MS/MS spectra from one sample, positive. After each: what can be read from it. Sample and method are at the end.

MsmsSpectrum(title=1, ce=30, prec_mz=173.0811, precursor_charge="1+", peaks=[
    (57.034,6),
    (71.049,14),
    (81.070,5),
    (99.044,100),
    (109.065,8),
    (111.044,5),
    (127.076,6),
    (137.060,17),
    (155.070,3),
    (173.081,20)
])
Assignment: Composition C8H13O4+; not identified further. (p = 1.00). Retention time: 1.3 min.
Annotated peaks: 173.081 = C8H13O4+ (precursor); 137.060 = C8H9O2+ (2 H2O lost); 127.076 = C7H11O2+ (CH2O2 lost); 111.044 = C6H7O2+ (C2H6O2 lost); 109.065 = C7H9O+ (CH2O2 + H2O lost); 99.044 = C5H7O2+ (C3H6O2 lost); 81.070 = C6H9+ (C2H4O4 lost); 71.049 = C4H7O+; 57.034 = C3H5O+

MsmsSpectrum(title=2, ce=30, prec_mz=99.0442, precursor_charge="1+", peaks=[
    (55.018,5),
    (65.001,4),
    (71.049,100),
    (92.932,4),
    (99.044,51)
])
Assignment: Composition C5H7O2+; not identified further. (p = 0.99). Retention time: 1.3 min.
Annotated peaks: 99.044 = C5H7O2+ (precursor); 71.049 = C4H7O+ (CO lost); 55.018 = C3H3O+ (C2H4O lost)

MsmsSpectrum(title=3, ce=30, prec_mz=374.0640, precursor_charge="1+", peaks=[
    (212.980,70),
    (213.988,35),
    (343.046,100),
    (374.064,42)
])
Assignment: Composition C16H17KNO7+; not identified further. Another ion of the same compound would help confirm this. (p = 0.98). Retention time: 1.3 min.
Annotated peaks: 374.064 = C16H17KNO7+ (precursor); 343.046 = C15H14KNO6+•; 212.980 = C6H6KO6+

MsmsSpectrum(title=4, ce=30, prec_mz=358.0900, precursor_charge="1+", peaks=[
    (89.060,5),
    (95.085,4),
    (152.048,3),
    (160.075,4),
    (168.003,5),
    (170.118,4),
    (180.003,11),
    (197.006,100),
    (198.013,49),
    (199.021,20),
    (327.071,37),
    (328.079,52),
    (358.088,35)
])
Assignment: Composition C16H17NNaO7+; not identified further. Another ion of the same compound would help confirm this. (p = 0.98). Retention time: 1.4 min.
Annotated peaks: 358.088 = C16H17NNaO7+ (precursor); 328.079 = C15H15NNaO6+ (CH2O lost); 327.071 = C15H14NNaO6+•; 199.021 = C6H8NaO6+; 197.006 = C6H6NaO6+; 180.003 = C6H5NaO5+•; 89.060 = C4H9O2+

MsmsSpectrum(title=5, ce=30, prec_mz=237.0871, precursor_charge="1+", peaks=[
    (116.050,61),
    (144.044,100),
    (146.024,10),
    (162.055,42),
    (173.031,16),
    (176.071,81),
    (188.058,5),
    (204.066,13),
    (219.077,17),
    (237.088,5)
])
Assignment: Likely formula C11H12N2O4 ([M+H]+, ion C11H13N2O4+). (p = 0.98). Retention time: 1.4 min.
Ranked candidates for C11H12N2O4 [M+H]+: 2-[(3S)-2,3-dihydroxy-4-methoxyindol-3-yl]acetamide, COc1cccc2c1C(O)(CC(N)=O)C(O)=N2 (0.18); CON1C(=O)C(O)(CC(N)=O)c2ccccc21 (in silico) (0.06); none of these (0.76)
Annotated peaks: 237.088 = C11H13N2O4+ (precursor); 219.077 = C11H11N2O3+ (H2O lost); 176.071 = C10H10NO2+ (CH3NO2 lost); 162.055 = C9H8NO2+ (C2H5NO2 lost); 144.044 = C9H6NO+ (C2H7NO3 lost); 116.050 = C8H6N+

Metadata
Species: Arabidopsis thaliana
Acquired on: Thermo Q Exactive HF hybrid Orbitrap
Material: plant tissue
Method: HILIC amide, positive mode
Project: Arabidopsis Nit1 knockout metabolomics
